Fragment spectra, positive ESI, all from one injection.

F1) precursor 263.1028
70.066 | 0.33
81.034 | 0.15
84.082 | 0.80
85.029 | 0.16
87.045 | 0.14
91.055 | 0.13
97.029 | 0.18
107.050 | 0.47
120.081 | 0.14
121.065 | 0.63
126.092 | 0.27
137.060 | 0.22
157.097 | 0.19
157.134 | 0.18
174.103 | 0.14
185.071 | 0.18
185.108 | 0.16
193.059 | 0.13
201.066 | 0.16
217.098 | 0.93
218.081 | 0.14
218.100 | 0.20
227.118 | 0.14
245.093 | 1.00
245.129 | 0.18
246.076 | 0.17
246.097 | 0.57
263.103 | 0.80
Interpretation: Composition C13H15N2O4+; not identified further. (p = 0.99). It comes off at 248 s.
Annotated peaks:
  70.066: C4H8N+
  81.034: C5H5O+
  84.082: C5H10N+
  85.029: C4H5O2+
  87.045: C4H7O2+
  91.055: C7H7+
  97.029: C5H5O2+
  107.050: C7H7O+
  120.081: C8H10N+
  121.065: C8H9O+
  126.092: C7H12NO+
  137.060: C8H9O2+
  185.071: C11H9N2O+ loss of C2H6O3
  185.108: C12H13N2+ loss of CH2O4
  201.066: C11H9N2O2+ loss of C2H6O2
  217.098: C12H13N2O2+ loss of CH2O2
  218.081: C12H12NO3+ loss of CH3NO
  245.093: C13H13N2O3+ loss of H2O
  263.103: precursor

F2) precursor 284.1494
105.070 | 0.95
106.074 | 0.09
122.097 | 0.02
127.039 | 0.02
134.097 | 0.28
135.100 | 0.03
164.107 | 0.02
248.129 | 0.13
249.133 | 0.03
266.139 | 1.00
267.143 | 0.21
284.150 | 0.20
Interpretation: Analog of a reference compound (OCC(O)C(O)C(O)CNCCc1ccccc1); mass difference +27.9949, +CO. That gives C14H21NO5 ([M+H]+). The scaffold is a hypothesis. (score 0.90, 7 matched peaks). It comes off at 249 s.
Annotated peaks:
  105.070: C8H9+
  122.097: C8H12N+
  134.097: C9H12N+
  164.107: C10H14NO+
  248.129: C14H18NO3+ loss of 2 H2O
  266.139: C14H20NO4+ loss of H2O
  284.150: precursor

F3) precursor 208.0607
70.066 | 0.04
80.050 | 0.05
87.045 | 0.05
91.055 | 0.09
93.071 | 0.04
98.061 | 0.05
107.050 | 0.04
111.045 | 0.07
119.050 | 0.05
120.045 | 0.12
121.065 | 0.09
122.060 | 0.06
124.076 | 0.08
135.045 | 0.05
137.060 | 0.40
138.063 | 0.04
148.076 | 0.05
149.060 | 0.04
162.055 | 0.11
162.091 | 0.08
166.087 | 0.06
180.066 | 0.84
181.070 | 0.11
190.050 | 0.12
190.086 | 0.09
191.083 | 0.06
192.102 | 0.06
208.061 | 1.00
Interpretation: Composition C10H10NO4+; not identified further. (p = 0.99). It comes off at 250 s.
Annotated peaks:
  80.050: C5H6N+
  87.045: C4H7O2+
  91.055: C7H7+
  93.071: C7H9+
  107.050: C7H7O+
  111.045: C6H7O2+ loss of C4H3NO2
  119.050: C8H7O+ loss of C2H3NO3
  120.045: C7H6NO+ loss of C3H4O3
  121.065: C8H9O+ loss of C2HNO3
  122.060: C7H8NO+ loss of C3H2O3
  124.076: C7H10NO+ loss of C3O3
  135.045: C8H7O2+ loss of C2H3NO2
  137.060: C8H9O2+ loss of C2HNO2
  149.060: C9H9O2+ loss of CHNO2
  162.055: C9H8NO2+ loss of CH2O2
  180.066: C9H10NO3+ loss of CO
  190.050: C10H8NO3+ loss of H2O
  208.061: precursor

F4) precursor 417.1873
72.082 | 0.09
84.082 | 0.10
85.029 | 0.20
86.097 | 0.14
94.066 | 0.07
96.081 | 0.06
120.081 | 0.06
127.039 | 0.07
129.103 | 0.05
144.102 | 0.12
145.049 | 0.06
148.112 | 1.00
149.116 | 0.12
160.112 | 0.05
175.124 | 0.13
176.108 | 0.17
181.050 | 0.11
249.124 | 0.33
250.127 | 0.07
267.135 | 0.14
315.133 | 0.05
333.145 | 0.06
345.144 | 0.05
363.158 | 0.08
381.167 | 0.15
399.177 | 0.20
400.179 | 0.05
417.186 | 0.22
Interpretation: Level 4: C18H28N2O9 | [M+H]+. It comes off at 250 s.
Annotated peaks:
  72.082: C4H10N+
  84.082: C5H10N+
  85.029: C4H5O2+
  86.097: C5H12N+
  94.066: C6H8N+
  96.081: C6H10N+
  120.081: C8H10N+
  127.039: C6H7O3+
  129.103: C6H13N2O+
  144.102: C7H14NO2+
  145.049: C6H9O4+
  148.112: C10H14N+
  160.112: C11H14N+
  175.124: C11H15N2+
  176.108: C11H14NO+
  181.050: C9H9O4+
  249.124: C13H17N2O3+
  267.135: C13H19N2O4+
  333.145: C17H21N2O5+ loss of CH8O4
  381.167: C18H25N2O7+ loss of 2 H2O
  399.177: C18H27N2O8+ loss of H2O
  417.186: precursor

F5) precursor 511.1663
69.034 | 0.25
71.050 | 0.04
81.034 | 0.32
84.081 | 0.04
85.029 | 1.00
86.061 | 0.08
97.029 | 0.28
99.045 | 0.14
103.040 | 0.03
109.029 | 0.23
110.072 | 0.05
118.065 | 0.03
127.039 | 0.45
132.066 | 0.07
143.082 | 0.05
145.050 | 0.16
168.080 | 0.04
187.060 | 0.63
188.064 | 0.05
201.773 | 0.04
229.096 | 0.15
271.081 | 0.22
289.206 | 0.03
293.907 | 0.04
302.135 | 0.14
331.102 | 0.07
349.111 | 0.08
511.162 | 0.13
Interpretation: Composition C20H31O15+; not identified further. (p = 0.93). It comes off at 251 s.
Annotated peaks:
  69.034: C4H5O+
  71.050: C4H7O+
  81.034: C5H5O+
  85.029: C4H5O2+
  97.029: C5H5O2+
  99.045: C5H7O2+
  109.029: C6H5O2+
  127.039: C6H7O3+
  145.050: C6H9O4+
  187.060: C8H11O5+
  511.162: precursor

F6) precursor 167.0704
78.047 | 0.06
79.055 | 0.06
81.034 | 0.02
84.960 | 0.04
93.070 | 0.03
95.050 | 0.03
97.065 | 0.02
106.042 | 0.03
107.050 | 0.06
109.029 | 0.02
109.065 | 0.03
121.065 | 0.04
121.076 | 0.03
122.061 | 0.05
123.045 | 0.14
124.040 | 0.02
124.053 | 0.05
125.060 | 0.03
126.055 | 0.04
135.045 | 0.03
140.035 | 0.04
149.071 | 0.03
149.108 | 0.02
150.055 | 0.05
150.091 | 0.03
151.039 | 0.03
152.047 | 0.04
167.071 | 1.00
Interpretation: Composition C9H11O3+; not identified further. (p = 1.00). It comes off at 252 s.
Annotated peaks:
  78.047: C6H6+•
  79.055: C6H7+ loss of C3H4O3
  81.034: C5H5O+ loss of C4H6O2
  93.070: C7H9+ loss of C2H2O3
  95.050: C6H7O+ loss of C3H4O2
  97.065: C6H9O+ loss of C3H2O2
  106.042: C7H6O+•
  107.050: C7H7O+ loss of C2H4O2
  109.029: C6H5O2+ loss of C3H6O
  109.065: C7H9O+ loss of C2H2O2
  121.065: C8H9O+ loss of CH2O2
  123.045: C7H7O2+ loss of C2H4O
  124.053: C7H8O2+•
  125.060: C7H9O2+ loss of C2H2O
  135.045: C8H7O2+ loss of CH4O
  151.039: C8H7O3+ loss of CH4
  152.047: C8H8O3+•
  167.071: precursor

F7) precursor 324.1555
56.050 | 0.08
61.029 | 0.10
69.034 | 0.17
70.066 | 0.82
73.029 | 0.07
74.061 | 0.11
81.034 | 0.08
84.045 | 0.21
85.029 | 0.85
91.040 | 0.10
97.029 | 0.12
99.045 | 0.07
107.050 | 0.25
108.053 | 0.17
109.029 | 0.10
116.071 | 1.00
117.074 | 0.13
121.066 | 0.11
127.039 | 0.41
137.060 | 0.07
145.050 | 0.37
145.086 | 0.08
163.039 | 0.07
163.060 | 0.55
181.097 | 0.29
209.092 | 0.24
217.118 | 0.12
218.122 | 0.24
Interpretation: Ion C15H22N3O5+, likely [M+H]+ of C15H21N3O5; structure open. (p = 0.83). It comes off at 253 s.
Structure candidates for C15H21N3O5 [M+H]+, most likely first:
  O=C1CCC(C(=O)N2CCCC2C(=O)N2CCCC2C(=O)O)N1 (in silico), p=17%
  not listed, p=83%
Annotated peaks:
  56.050: C3H6N+
  61.029: C2H5O2+
  69.034: C4H5O+
  70.066: C4H8N+
  73.029: C3H5O2+
  74.061: C3H8NO+
  81.034: C5H5O+
  84.045: C4H6NO+
  85.029: C4H5O2+
  91.040: C3H7O3+
  97.029: C5H5O2+
  99.045: C5H7O2+
  107.050: C7H7O+
  109.029: C6H5O2+
  116.071: C5H10NO2+
  121.066: C8H9O+
  127.039: C6H7O3+
  137.060: C8H9O2+
  145.050: C6H9O4+
  145.086: C7H13O3+
  163.060: C6H11O5+
  181.097: C9H13N2O2+
  209.092: C10H13N2O3+

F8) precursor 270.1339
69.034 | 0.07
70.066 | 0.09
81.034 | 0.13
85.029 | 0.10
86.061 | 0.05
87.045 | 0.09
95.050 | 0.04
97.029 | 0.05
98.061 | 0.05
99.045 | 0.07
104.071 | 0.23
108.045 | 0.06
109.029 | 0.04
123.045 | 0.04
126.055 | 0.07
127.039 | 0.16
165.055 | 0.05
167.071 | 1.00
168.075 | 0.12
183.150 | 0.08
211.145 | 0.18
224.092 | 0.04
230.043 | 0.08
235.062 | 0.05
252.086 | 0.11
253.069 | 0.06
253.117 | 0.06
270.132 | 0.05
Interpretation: Ion C13H20NO5+, likely [M+H]+ of C13H19NO5; structure open. (p = 0.98). It comes off at 253 s.
Annotated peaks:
  69.034: C4H5O+
  70.066: C4H8N+
  81.034: C5H5O+
  85.029: C4H5O2+
  86.061: C4H8NO+
  87.045: C4H7O2+
  95.050: C6H7O+
  97.029: C5H5O2+
  98.061: C5H8NO+
  99.045: C5H7O2+
  104.071: C4H10NO2+
  108.045: C6H6NO+
  109.029: C6H5O2+
  123.045: C7H7O2+
  126.055: C6H8NO2+
  127.039: C6H7O3+
  165.055: C9H9O3+
  167.071: C9H11O3+
  224.092: C11H14NO4+ loss of C2H6O
  270.132: precursor

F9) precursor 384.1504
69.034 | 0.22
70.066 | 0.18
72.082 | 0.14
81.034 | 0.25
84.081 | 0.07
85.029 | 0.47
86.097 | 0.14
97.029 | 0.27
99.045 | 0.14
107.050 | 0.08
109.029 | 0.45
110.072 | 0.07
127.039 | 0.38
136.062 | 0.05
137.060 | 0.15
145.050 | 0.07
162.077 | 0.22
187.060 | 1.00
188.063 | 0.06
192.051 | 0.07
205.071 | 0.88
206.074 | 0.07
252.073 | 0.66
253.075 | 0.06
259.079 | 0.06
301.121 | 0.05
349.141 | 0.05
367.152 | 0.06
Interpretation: Composition C14H26NO11+; not identified further. (p = 0.97). It comes off at 255 s.
Annotated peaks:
  69.034: C4H5O+
  81.034: C5H5O+
  85.029: C4H5O2+
  97.029: C5H5O2+
  99.045: C5H7O2+
  107.050: C7H7O+
  109.029: C6H5O2+
  127.039: C6H7O3+
  137.060: C8H9O2+
  145.050: C6H9O4+
  162.077: C6H12NO4+
  187.060: C8H11O5+
  192.051: C6H10NO6+
  205.071: C8H13O6+
  252.073: C8H14NO8+

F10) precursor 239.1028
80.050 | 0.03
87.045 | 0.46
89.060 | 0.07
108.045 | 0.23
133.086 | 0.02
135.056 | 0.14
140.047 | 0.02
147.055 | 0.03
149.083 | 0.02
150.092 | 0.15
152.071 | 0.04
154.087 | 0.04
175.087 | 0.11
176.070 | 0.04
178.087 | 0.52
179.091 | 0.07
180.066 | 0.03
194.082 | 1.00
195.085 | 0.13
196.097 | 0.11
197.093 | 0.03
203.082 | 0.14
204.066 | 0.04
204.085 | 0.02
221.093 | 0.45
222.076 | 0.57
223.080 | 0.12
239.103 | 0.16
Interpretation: Composition C11H15N2O4+; not identified further. (p = 0.99). It comes off at 256 s.
Annotated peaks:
  87.045: C4H7O2+
  89.060: C4H9O2+
  108.045: C6H6NO+
  135.056: C7H7N2O+
  150.092: C9H12NO+ loss of C2H3NO3
  175.087: C10H11N2O+ loss of CH2O2 + H2O
  176.070: C10H10NO2+ loss of CH5NO2
  178.087: C10H12NO2+ loss of CH3NO2
  194.082: C10H12NO3+ loss of CH3NO
  196.097: C10H14NO3+ loss of HNCO
  203.082: C11H11N2O2+ loss of 2 H2O
  221.093: C11H13N2O3+ loss of H2O
  222.076: C11H12NO4+ loss of NH3
  239.103: precursor

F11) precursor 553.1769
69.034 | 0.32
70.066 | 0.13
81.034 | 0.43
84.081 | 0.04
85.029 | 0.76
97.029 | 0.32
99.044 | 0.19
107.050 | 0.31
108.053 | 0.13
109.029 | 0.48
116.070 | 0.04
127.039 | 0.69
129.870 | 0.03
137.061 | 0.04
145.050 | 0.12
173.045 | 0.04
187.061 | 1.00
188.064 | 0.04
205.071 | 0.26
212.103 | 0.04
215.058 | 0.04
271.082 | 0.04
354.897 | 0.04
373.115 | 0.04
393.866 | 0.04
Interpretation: Level 4: C22H33O16+. It comes off at 257 s.
Annotated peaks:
  69.034: C4H5O+
  81.034: C5H5O+
  85.029: C4H5O2+
  97.029: C5H5O2+
  99.044: C5H7O2+
  107.050: C7H7O+
  109.029: C6H5O2+
  127.039: C6H7O3+
  145.050: C6H9O4+
  173.045: C7H9O5+
  187.061: C8H11O5+
  205.071: C8H13O6+
  271.082: C12H15O7+

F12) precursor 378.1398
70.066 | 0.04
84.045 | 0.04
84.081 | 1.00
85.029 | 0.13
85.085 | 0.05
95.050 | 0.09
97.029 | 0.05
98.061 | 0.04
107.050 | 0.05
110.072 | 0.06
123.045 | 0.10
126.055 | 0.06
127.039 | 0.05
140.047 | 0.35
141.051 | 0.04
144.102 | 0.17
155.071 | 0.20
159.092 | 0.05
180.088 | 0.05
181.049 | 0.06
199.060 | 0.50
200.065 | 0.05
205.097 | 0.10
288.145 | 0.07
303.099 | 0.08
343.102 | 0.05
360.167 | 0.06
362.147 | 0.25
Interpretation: Composition C15H24NO10+; not identified further. Likely class: Tannins. (p = 1.00). It comes off at 258 s.
Annotated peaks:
  85.029: C4H5O2+
  95.050: C6H7O+
  97.029: C5H5O2+
  107.050: C7H7O+
  123.045: C7H7O2+
  127.039: C6H7O3+
  140.047: C7H8O3+•
  155.071: C8H11O3+
  180.088: C6H14NO5+
  199.060: C9H11O5+
  288.145: C13H22NO6+ loss of C2H2O4

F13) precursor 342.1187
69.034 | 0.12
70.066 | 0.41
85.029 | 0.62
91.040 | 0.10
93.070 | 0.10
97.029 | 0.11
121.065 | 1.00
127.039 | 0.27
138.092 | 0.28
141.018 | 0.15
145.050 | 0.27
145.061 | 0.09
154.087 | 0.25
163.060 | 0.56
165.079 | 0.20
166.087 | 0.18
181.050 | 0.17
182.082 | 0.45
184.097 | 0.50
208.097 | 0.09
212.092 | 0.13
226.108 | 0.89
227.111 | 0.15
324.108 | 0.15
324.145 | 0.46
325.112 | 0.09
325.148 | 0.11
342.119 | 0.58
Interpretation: Ion C15H20NO8+, likely [M+H]+ of C15H19NO8; structure open. (p = 0.75). It comes off at 260 s.
Annotated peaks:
  69.034: C4H5O+
  70.066: C4H8N+
  85.029: C4H5O2+
  91.040: C3H7O3+
  93.070: C7H9+
  97.029: C5H5O2+
  121.065: C8H9O+
  127.039: C6H7O3+
  138.092: C8H12NO+
  141.018: C6H5O4+
  145.050: C6H9O4+
  154.087: C8H12NO2+
  163.060: C6H11O5+
  165.079: C9H11NO2+•
  166.087: C9H12NO2+
  181.050: C9H9O4+
  182.082: C9H12NO3+
  184.097: C9H14NO3+
  208.097: C11H14NO3+
  212.092: C10H14NO4+
  226.108: C11H16NO4+
  342.119: precursor

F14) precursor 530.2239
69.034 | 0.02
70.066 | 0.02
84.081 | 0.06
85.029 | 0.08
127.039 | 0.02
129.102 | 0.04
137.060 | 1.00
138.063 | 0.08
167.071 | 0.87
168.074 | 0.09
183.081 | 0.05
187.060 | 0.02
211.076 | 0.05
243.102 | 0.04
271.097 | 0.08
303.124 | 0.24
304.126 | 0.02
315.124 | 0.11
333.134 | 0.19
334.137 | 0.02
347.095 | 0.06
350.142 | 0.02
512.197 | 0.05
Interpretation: Ion C24H36NO12+, likely [M+NH4]+ of C24H32O12; structure open. (p = 0.95). It comes off at 261 s.
Annotated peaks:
  85.029: C4H5O2+
  137.060: C8H9O2+
  167.071: C9H11O3+
  183.081: C13H11O+
  211.076: C14H11O2+
  243.102: C15H15O3+
  271.097: C16H15O4+
  303.124: C17H19O5+
  333.134: C18H21O6+

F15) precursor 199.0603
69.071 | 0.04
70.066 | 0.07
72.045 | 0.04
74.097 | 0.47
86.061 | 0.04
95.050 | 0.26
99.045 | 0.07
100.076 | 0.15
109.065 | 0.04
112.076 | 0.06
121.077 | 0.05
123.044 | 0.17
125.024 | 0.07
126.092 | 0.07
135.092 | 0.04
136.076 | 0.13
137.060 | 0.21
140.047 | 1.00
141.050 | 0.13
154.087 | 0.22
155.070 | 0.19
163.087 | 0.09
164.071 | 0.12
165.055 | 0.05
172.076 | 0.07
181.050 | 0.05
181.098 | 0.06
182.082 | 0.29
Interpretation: Ion C9H11O5+, likely [M+H]+ of C9H10O5; structure open. (p = 0.99). It comes off at 262 s.
Structure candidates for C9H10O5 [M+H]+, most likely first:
  Syringic acid, COc1cc(C(=O)O)cc(OC)c1O, p=14%
  3-Hydroxy-4,5-dimethoxybenzoic acid, COc1cc(C(=O)O)cc(O)c1OC, p=8%
  not listed, p=78%
Annotated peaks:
  95.050: C6H7O+
  99.045: C5H7O2+
  123.044: C7H7O2+ loss of C2H4O3
  125.024: C6H5O3+ loss of C3H6O2
  137.060: C8H9O2+ loss of CH2O3
  140.047: C7H8O3+•
  155.070: C8H11O3+ loss of CO2
  181.050: C9H9O4+ loss of H2O

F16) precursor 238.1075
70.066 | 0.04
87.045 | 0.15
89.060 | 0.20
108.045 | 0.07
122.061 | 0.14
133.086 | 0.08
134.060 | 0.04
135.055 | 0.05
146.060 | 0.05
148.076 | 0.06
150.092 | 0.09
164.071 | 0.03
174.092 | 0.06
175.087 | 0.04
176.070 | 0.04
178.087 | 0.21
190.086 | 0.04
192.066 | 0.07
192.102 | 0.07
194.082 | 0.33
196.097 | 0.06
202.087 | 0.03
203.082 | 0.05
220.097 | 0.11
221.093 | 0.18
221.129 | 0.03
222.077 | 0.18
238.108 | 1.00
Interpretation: Ion C12H16NO4+, likely [M+H]+ of C12H15NO4; structure open. (p = 0.83). It comes off at 263 s.
Annotated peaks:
  70.066: C4H8N+
  87.045: C4H7O2+
  89.060: C4H9O2+
  108.045: C6H6NO+
  122.061: C7H8NO+
  133.086: C6H13O3+
  134.060: C8H8NO+
  146.060: C9H8NO+ loss of C3H8O3
  148.076: C9H10NO+ loss of C3H6O3
  150.092: C9H12NO+ loss of C3H4O3
  164.071: C9H10NO2+ loss of C3H6O2
  174.092: C11H12NO+ loss of CH2O2 + H2O
  176.070: C10H10NO2+ loss of C2H6O2
  178.087: C10H12NO2+ loss of C2H4O2
  190.086: C11H12NO2+ loss of CH4O2
  192.066: C10H10NO3+ loss of C2H6O
  192.102: C11H14NO2+ loss of CH2O2
  194.082: C10H12NO3+ loss of C2H4O
  196.097: C10H14NO3+ loss of C2H2O
  202.087: C12H12NO2+ loss of 2 H2O
  220.097: C12H14NO3+ loss of H2O
  222.077: C11H12NO4+ loss of CH4
  238.108: precursor

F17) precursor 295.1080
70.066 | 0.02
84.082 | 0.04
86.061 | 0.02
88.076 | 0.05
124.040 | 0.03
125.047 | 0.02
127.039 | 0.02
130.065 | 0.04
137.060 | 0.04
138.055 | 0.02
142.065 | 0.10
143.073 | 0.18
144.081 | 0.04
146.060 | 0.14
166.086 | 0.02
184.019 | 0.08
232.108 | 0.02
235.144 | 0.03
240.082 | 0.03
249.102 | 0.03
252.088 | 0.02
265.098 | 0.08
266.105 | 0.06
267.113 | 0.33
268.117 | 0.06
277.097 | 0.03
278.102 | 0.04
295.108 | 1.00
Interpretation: Ion C17H15N2O3+, likely [M+H]+ of C17H14N2O3; structure open. (p = 0.92). It comes off at 263 s.
Annotated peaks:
  70.066: C4H8N+
  86.061: C4H8NO+
  124.040: C6H6NO2+
  127.039: C6H7O3+
  130.065: C9H8N+
  137.060: C8H9O2+
  138.055: C7H8NO2+
  142.065: C10H8N+
  143.073: C10H9N+•
  144.081: C10H10N+
  146.060: C9H8NO+
  265.098: C16H13N2O2+ loss of CH2O
  267.113: C16H15N2O2+ loss of CO
  295.108: precursor

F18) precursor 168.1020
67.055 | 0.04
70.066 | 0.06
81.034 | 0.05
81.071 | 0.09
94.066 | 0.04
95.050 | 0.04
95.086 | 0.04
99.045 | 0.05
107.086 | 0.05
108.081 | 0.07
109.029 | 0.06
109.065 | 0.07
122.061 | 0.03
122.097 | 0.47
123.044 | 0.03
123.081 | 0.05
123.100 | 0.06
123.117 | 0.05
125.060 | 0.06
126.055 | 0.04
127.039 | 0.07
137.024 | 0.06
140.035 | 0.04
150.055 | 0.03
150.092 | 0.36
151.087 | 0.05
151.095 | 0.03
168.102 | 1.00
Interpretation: Composition C9H14NO2+; not identified further. (p = 0.98). It comes off at 264 s.
Annotated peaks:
  67.055: C5H7+
  70.066: C4H8N+ loss of C5H6O2
  81.034: C5H5O+ loss of C4H9NO
  81.071: C6H9+ loss of C3H5NO2
  94.066: C6H8N+ loss of C3H6O2
  95.050: C6H7O+ loss of C3H7NO
  95.086: C7H11+ loss of C2H3NO2
  99.045: C5H7O2+ loss of C4H7N
  107.086: C8H11+ loss of CH3NO2
  108.081: C7H10N+ loss of C2H4O2
  109.029: C6H5O2+ loss of C3H9N
  109.065: C7H9O+ loss of C2H5NO
  122.061: C7H8NO+ loss of C2H6O
  122.097: C8H12N+ loss of CH2O2
  123.044: C7H7O2+ loss of C2H7N
  123.081: C8H11O+ loss of CH3NO
  125.060: C7H9O2+ loss of C2H5N
  126.055: C6H8NO2+ loss of C3H6
  150.092: C9H12NO+ loss of H2O
  168.102: precursor

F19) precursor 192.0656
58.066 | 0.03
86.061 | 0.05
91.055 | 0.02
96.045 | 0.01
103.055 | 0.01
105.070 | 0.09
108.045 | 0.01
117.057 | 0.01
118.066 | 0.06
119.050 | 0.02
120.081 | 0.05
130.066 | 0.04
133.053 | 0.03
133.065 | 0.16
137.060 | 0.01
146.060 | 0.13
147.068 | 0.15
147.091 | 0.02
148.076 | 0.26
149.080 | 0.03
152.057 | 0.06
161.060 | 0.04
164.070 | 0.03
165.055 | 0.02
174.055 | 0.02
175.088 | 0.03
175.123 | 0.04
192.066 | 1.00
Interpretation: Composition C10H10NO3+; not identified further. Possibly formed in the source. (p = 1.00). It comes off at 265 s.
Annotated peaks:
  91.055: C7H7+
  96.045: C5H6NO+ loss of C5H4O2
  103.055: C8H7+ loss of C2H3NO3
  105.070: C8H9+ loss of C2HNO3
  108.045: C6H6NO+ loss of C4H4O2
  118.066: C8H8N+ loss of C2H2O3
  119.050: C8H7O+ loss of C2H3NO2
  120.081: C8H10N+ loss of C2O3
  130.066: C9H8N+ loss of CH2O3
  133.053: C8H7NO+•
  133.065: C9H9O+ loss of CHNO2
  137.060: C8H9O2+ loss of C2HNO
  146.060: C9H8NO+ loss of CH2O2
  147.068: C9H9NO+•
  148.076: C9H10NO+ loss of CO2
  164.070: C9H10NO2+ loss of CO
  165.055: C9H9O3+ loss of HCN
  174.055: C10H8NO2+ loss of H2O
  192.066: precursor

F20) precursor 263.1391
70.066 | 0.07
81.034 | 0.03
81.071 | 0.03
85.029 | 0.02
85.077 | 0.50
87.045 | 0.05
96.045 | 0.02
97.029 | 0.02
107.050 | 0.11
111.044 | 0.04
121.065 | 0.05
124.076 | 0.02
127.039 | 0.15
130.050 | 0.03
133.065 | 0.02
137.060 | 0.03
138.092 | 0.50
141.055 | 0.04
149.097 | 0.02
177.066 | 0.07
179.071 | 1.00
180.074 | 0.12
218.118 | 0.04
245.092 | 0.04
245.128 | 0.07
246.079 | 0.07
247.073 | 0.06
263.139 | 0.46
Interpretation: Tentative composition C14H19N2O3+. (p = 0.79). It comes off at 265 s.
Annotated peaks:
  70.066: C4H8N+
  85.077: C4H9N2+
  87.045: C4H7O2+
  107.050: C7H7O+
  111.044: C6H7O2+
  121.065: C8H9O+
  127.039: C6H7O3+
  138.092: C8H12NO+
  141.055: C7H9O3+
  177.066: C9H9N2O2+ loss of C5H10O
  179.071: C10H11O3+ loss of C4H8N2
  218.118: C13H16NO2+ loss of CH3NO
  263.139: precursor

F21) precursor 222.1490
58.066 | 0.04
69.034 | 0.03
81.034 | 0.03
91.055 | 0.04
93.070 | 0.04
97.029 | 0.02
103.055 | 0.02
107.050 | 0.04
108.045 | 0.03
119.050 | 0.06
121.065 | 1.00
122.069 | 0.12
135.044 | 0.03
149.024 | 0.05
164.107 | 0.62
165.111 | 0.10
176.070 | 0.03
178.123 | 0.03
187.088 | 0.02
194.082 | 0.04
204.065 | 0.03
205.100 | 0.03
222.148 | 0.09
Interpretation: Composition C13H20NO2+; not identified further. Likely class: Phenols. (p = 1.00). It comes off at 265 s.
Annotated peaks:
  91.055: C7H7+
  119.050: C8H7O+
  121.065: C8H9O+
  164.107: C10H14NO+ loss of C3H6O
  222.148: precursor

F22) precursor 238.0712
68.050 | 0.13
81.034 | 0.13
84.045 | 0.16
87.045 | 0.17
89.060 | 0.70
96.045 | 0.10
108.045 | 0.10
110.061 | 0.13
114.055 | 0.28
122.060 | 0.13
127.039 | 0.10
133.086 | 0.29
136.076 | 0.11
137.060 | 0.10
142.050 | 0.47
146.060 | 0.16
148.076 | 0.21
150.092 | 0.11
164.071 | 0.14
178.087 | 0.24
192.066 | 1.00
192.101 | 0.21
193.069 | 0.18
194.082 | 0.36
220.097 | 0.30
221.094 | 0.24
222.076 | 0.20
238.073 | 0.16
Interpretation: Ion C11H12NO5+, likely [M+H]+ of C11H11NO5; structure open. (p = 0.84). It comes off at 266 s.
Structure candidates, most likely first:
  O=C(CN1C(=O)CCC1C(=O)O)c1ccco1 as [M+H]+, p=31%
  2-[[2-(furan-2-yl)-2-oxoethyl]amino]pentanedioic acid, O=C(O)CCC(NCC(=O)c1ccco1)C(=O)O as [M+H-H2O]+, p=4%
  not listed, p=65%
Annotated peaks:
  68.050: C4H6N+
  81.034: C5H5O+
  84.045: C4H6NO+
  87.045: C4H7O2+
  96.045: C5H6NO+
  108.045: C6H6NO+
  110.061: C6H8NO+
  114.055: C5H8NO2+
  122.060: C7H8NO+
  127.039: C6H7O3+
  136.076: C8H10NO+
  137.060: C8H9O2+
  142.050: C6H8NO3+ loss of C5H4O2
  146.060: C9H8NO+ loss of C2H4O4
  148.076: C9H10NO+ loss of C2H2O4
  150.092: C9H12NO+ loss of C2O4
  164.071: C9H10NO2+ loss of C2H2O3
  192.066: C10H10NO3+ loss of CH2O2
  194.082: C10H12NO3+ loss of CO2
  238.073: precursor

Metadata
Organism or sample type: Cyrtopodium glutiniferum
Mass spectrometer: Q Exactive Plus
Preparation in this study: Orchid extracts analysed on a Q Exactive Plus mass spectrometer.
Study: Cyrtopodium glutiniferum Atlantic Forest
